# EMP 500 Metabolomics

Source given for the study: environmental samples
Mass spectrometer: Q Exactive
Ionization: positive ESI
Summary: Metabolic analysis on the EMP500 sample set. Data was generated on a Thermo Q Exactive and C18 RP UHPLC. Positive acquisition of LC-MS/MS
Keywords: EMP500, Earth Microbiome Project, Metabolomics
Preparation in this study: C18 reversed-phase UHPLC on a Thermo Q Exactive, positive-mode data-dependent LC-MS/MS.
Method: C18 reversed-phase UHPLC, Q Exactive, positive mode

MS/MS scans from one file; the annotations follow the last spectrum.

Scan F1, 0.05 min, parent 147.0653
{55.055, 121} [C4H7+ (loss of C2H4O4)]  {57.034, 100} [C3H5O+ (loss of C3H6O3)]  {61.029, 144} [C2H5O2+ (loss of C4H6O2)]  {69.034, 1000} [C4H5O+ (loss of C2H6O3)]  {71.049, 202} [C4H7O+ (loss of C2H4O3)]  {81.034, 95} [C5H5O+ (loss of CH6O3)]  {83.049, 282} [C5H7O+ (loss of CH2O2 + H2O)]  {85.029, 435} [C4H5O2+ (loss of C2H6O2)]  {87.044, 121} [C4H7O2+ (loss of C2H4O2)]  {88.953, 145}  {103.039, 450} [C4H7O3+ (loss of C2H4O)]  {111.044, 180} [C6H7O2+ (loss of 2 H2O)]  {118.967, 213}  {120.965, 161}  {122.019, 119}  {123.965, 345}  {124.015, 607}  {147.065, 898} [C6H11O4+ (precursor)].
Scan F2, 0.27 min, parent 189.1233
{60.081, 513} [C3H10N+ (loss of C5H7NO3)]  {70.065, 228} [C4H8N+ (loss of C4H9NO3)]  {72.081, 87} [C4H10N+ (loss of C4H7NO3)]  {84.045, 31}  {84.081, 263} [C5H10N+ (loss of C3H7NO3)]  {85.028, 83} [C4H5O2+ (loss of C4H12N2O)]  {102.055, 45} [C4H8NO2+ (loss of C4H9NO)]  {112.076, 622} [C6H10NO+ (loss of C2H7NO2)]  {114.055, 40}  {126.091, 404} [C7H12NO+ (loss of CH5NO2)]  {129.102, 124} [C6H13N2O+ (loss of C2H4O2)]  {130.050, 1000} [C5H8NO3+ (loss of C3H9N)]  {130.086, 146} [C6H12NO2+ (loss of C2H5NO)]  {131.053, 32}  {154.086, 31}  {172.097, 160} [C8H14NO3+ (loss of NH3)]  {184.012, 51}  {189.123, 294} [C8H17N2O3+ (precursor)].
Scan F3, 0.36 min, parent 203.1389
{70.065, 330} [C4H8N+ (loss of C5H11NO3)]  {71.049, 89} [C4H7O+ (loss of C5H12N2O2)]  {86.096, 101} [C5H12N+ (loss of C4H7NO3)]  {88.076, 21} [C4H10NO+ (loss of C5H9NO2)]  {115.087, 1000} [C5H11N2O+ (loss of C4H8O2)]  {116.071, 193} [C5H10NO2+ (loss of C4H9NO)]  {128.071, 28}  {133.097, 61} [C5H13N2O2+ (loss of C4H6O)]  {139.123, 23}  {140.107, 59} [C8H14NO+ (loss of CH5NO2)]  {167.118, 97} [C9H15N2O+ (loss of 2 H2O)]  {185.129, 94} [C9H17N2O2+ (loss of H2O)]  {186.113, 119} [C9H16NO3+ (loss of NH3)]  {203.139, 57} [C9H19N2O3+ (precursor)].
Scan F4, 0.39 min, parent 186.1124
{68.050, 40} [C4H6N+ (loss of C5H10O3)]  {70.065, 128} [C4H8N+ (loss of C5H8O3)]  {82.065, 196} [C5H8N+ (loss of C4H8O3)]  {84.045, 38}  {100.024, 21}  {114.055, 311} [C5H8NO2+ (loss of C4H8O)]  {115.087, 49}  {116.071, 24}  {128.071, 1000} [C6H10NO2+ (loss of C3H6O)]  {129.074, 26}  {140.071, 23}  {167.118, 20}  {186.112, 93} [C9H16NO3+ (precursor)].
Scan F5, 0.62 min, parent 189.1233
{86.096, 1000} [C5H12N+ (loss of C3H5NO3)]  {87.100, 26}  {132.102, 667} [C6H14NO2+ (loss of C2H3NO)]  {133.105, 22}  {143.118, 419} [C7H15N2O+ (loss of CH2O2)]  {189.123, 29} [C8H17N2O3+ (precursor)].
Scan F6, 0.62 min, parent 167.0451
{84.960, 36}  {94.029, 25}  {104.013, 27}  {112.039, 30}  {120.081, 143}  {121.084, 27}  {122.023, 34}  {140.034, 1000} [C6H6NO3+ (loss of HCN)]  {141.038, 34}  {167.045, 943} [C7H7N2O3+ (precursor)].
Scan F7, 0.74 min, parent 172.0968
{55.055, 208} [C4H7+ (loss of C4H7NO3)]  {56.050, 68} [C3H6N+ (loss of C5H8O3)]  {58.066, 60} [C3H8N+ (loss of C5H6O3)]  {70.065, 59} [C4H8N+ (loss of C4H6O3)]  {72.045, 251} [C3H6NO+ (loss of C5H8O2)]  {82.065, 175} [C5H8N+ (loss of C3H6O3)]  {83.049, 93} [C5H7O+ (loss of C3H7NO2)]  {94.065, 79} [C6H8N+ (loss of C2H6O3)]  {98.096, 1000} [C6H12N+ (loss of C2H2O3)]  {101.060, 290} [C5H9O2+ (loss of C3H5NO)]  {108.081, 46} [C7H10N+ (loss of CH2O2 + H2O)]  {126.091, 982} [C7H12NO+ (loss of CH2O2)]  {127.095, 42}  {136.076, 127} [C8H10NO+ (loss of 2 H2O)]  {137.060, 246} [C8H9O2+ (loss of H2O + NH3)]  {148.977, 51}  {154.086, 540} [C8H12NO2+ (loss of H2O)]  {172.097, 859} [C8H14NO3+ (precursor)].
Scan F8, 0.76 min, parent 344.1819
{70.065, 977} [C4H8N+]  {72.081, 111} [C4H10N+]  {86.097, 439} [C5H12N+]  {89.060, 47} [C4H9O2+]  {116.071, 576} [C5H10NO2+]  {118.086, 130} [C5H12NO2+]  {182.129, 69} [C9H16N3O+ (loss of C6H10O5)]  {183.113, 137} [C9H15N2O2+ (loss of C6H11NO4)]  {183.149, 112} [C10H19N2O+ (loss of C5H7NO5)]  {196.060, 44} [C9H10NO4+ (loss of C6H16N2O2)]  {200.140, 47} [C9H18N3O2+ (loss of C6H8O4)]  {201.123, 57} [C9H17N2O3+ (loss of C6H9NO3)]  {211.144, 97} [C11H19N2O2+ (loss of C4H7NO4)]  {229.119, 54} [C10H17N2O4+ (loss of C5H9NO2)]  {231.098, 1000} [C9H15N2O5+ (loss of C6H11NO)]  {232.101, 50}  {327.200, 51}  {344.182, 141} [C15H26N3O6+ (precursor)].
Scan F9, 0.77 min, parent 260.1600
{72.081, 85} [C4H10N+ (loss of C7H12N2O4)]  {74.097, 143} [C4H12N+ (loss of C7H10N2O4)]  {84.044, 137} [C4H6NO+ (loss of C7H16N2O3)]  {84.081, 145} [C5H10N+ (loss of C6H12N2O4)]  {86.096, 1000} [C5H12N+ (loss of C6H10N2O4)]  {100.076, 93} [C5H10NO+ (loss of C6H12N2O3)]  {101.071, 897} [C4H9N2O+ (loss of C7H13NO3)]  {102.055, 106} [C4H8NO2+ (loss of C7H14N2O2)]  {126.091, 72} [C7H12NO+ (loss of C4H10N2O3)]  {128.071, 84} [C6H10NO2+ (loss of C5H12N2O2)]  {129.066, 468} [C5H9N2O2+ (loss of C6H13NO2)]  {130.087, 87} [C6H12NO2+ (loss of C5H10N2O2)]  {132.102, 896} [C6H14NO2+ (loss of C5H8N2O2)]  {144.102, 73} [C7H14NO2+ (loss of C4H8N2O2)]  {174.112, 278} [C8H16NO3+ (loss of C3H6N2O)]  {197.128, 102} [C10H17N2O2+ (loss of CH5NO2)]  {214.144, 95}  {243.134, 77} [C11H19N2O4+ (loss of NH3)].
Scan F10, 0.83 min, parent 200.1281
{70.065, 103} [C4H8N+ (loss of C6H10O3)]  {71.086, 76} [C5H11+ (loss of C5H7NO3)]  {84.045, 65} [C4H6NO+ (loss of C6H12O2)]  {95.086, 77} [C7H11+ (loss of C3H7NO3)]  {98.060, 169} [C5H8NO+ (loss of C5H10O2)]  {100.076, 314} [C5H10NO+ (loss of C5H8O2)]  {102.055, 97} [C4H8NO2+ (loss of C6H10O)]  {112.112, 267} [C7H14N+ (loss of C3H4O3)]  {114.091, 130} [C6H12NO+ (loss of C4H6O2)]  {120.081, 66} [C8H10N+ (loss of C2H8O3)]  {123.080, 63} [C8H11O+ (loss of C2H7NO2)]  {128.951, 115}  {141.091, 76} [C8H13O2+ (loss of C2H5NO)]  {146.961, 68}  {154.123, 974} [C9H16NO+ (loss of CH2O2)]  {156.102, 62} [C8H14NO2+ (loss of C2H4O)]  {182.081, 70}  {200.128, 1000} [C10H18NO3+ (precursor)].
Scan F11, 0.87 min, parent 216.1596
{55.055, 73} [C4H7+ (loss of C7H15NO3)]  {70.065, 82} [C4H8N+ (loss of C7H14O3)]  {72.081, 65} [C4H10N+ (loss of C7H12O3)]  {84.081, 295} [C5H10N+ (loss of C6H12O3)]  {86.096, 60} [C5H12N+ (loss of C6H10O3)]  {98.097, 101} [C6H12N+ (loss of C5H10O3)]  {100.076, 421} [C5H10NO+ (loss of C6H12O2)]  {101.060, 188} [C5H9O2+ (loss of C6H13NO)]  {112.076, 379} [C6H10NO+ (loss of C5H12O2)]  {116.107, 132} [C6H14NO+ (loss of C5H8O2)]  {128.070, 72} [C6H10NO2+ (loss of C5H12O)]  {130.086, 1000} [C6H12NO2+ (loss of C5H10O)]  {144.102, 150} [C7H14NO2+ (loss of C4H8O)]  {158.117, 59} [C8H16NO2+ (loss of C3H6O)]  {170.154, 113} [C10H20NO+ (loss of CH2O2)]  {189.043, 84}  {198.149, 210} [C11H20NO2+ (loss of H2O)]  {216.160, 619} [C11H22NO3+ (precursor)].
Scan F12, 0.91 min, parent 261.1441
{69.070, 33}  {84.045, 308} [C4H6NO+ (loss of C7H15NO4)]  {86.097, 1000} [C5H12N+ (loss of C6H9NO5)]  {87.100, 25}  {130.050, 147} [C5H8NO3+ (loss of C6H13NO2)]  {132.102, 615} [C6H14NO2+ (loss of C5H7NO3)]  {133.105, 21}  {170.118, 44} [C9H16NO2+ (loss of C2H5NO3)]  {198.113, 171} [C10H16NO3+ (loss of CH5NO2)]  {244.118, 122} [C11H18NO5+ (loss of NH3)]  {261.144, 96} [C11H21N2O5+ (precursor)].

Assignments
F1 (147.0653): Composition C6H11O4+; not identified further.
Candidates, with the chance of each: 0.21 Isosorbide, OC1COC2C(O)COC12 as [M+H]+ | 0.08 1,5-anhydro-glucitol, OCC1OCC(O)C(O)C1O as [M+H-H2O]+ | 0.07 Arabino-2-deoxyhexose, OCC1OC(O)CC(O)C1O as [M+H-H2O]+ | 0.05 2-[(1R)-1,2-dihydroxyethyl]oxolane-3,4-diol, OCC(O)C1OCC(O)C1O as [M+H-H2O]+ | 0.03 5-[(1R)-1,2-dihydroxyethyl]oxolane-2,4-diol, OCC(O)C1OC(O)CC1O as [M+H-H2O]+ | 0.56 not listed
F2 (189.1233): Composition C8H17N2O3+; not identified further. Estimated probability 1.00.
F3 (203.1389): Level 3: related to the [M+H]+ ion of Lys-C4:0, CCCC(=O)NC(CCCCN)C(=O)O, with -CH2 (-14.0157 Da). Formula C9H18N2O3, [M+H]+. Suggests one CH2 fewer (demethylated form or lower homolog).
F4 (186.1124): Composition C9H16NO3+; not identified further. Class: Carboxylic acids and derivatives. Estimated probability 1.00.
F5 (189.1233): C8H17N2O3+; most likely C8H16N2O3 as [M+H]+. No structure assigned.
Candidates for C8H16N2O3 [M+H]+, with the chance of each: 0.16 Gly-Ile, CCC(C)C(NC(=O)CN)C(=O)O | 0.12 Gly-Leu, CC(C)CC(NC(=O)CN)C(=O)O | 0.72 not listed
F6 (167.0451): C7H7N2O3+; most likely C7H6N2O3 as [M+H]+. No structure assigned. Estimated probability 0.98.
Candidates for C7H6N2O3 [M+H]+, with the chance of each: 0.14 6-carbamoylpyridine-2-carboxylic acid, NC(=O)c1cccc(C(=O)O)n1 | 0.05 2-carbamoylpyridine-4-carboxylic acid, NC(=O)c1cc(C(=O)O)ccn1 | 0.81 not listed
F7 (172.0968): Composition C8H14NO3+; not identified further. Estimated probability 0.99.
F8 (344.1819): C15H26N3O6+; most likely C15H25N3O6 as [M+H]+. No structure assigned.
Candidates for C15H25N3O6 [M+H]+, with the chance of each: 0.49 Ile-Asp-Pro, CCC(C)C(N)C(=O)NC(CC(=O)O)C(=O)N1CCCC1C(=O)O | 0.11 Leu-Asp-Pro, CC(C)CC(N)C(=O)NC(CC(=O)O)C(=O)N1CCCC1C(=O)O | 0.40 not listed
F9 (260.1600): C11H22N3O4+; most likely C11H21N3O4 as [M+H]+. No structure assigned.
F10 (200.1281): Composition C10H18NO3+; not identified further. Estimated probability 0.99.
F11 (216.1596): C11H22NO3+; most likely C11H21NO3 as [M+H]+. No structure assigned.
F12 (261.1441): [M+H]+, C11H20N2O5, C(C(C)C)C(NC(=O)CCC(N)C(=O)O)C(=O)O, gamma-Glutamylleucine [level 2] A positional isomer or stereoisomer could give the same spectrum.
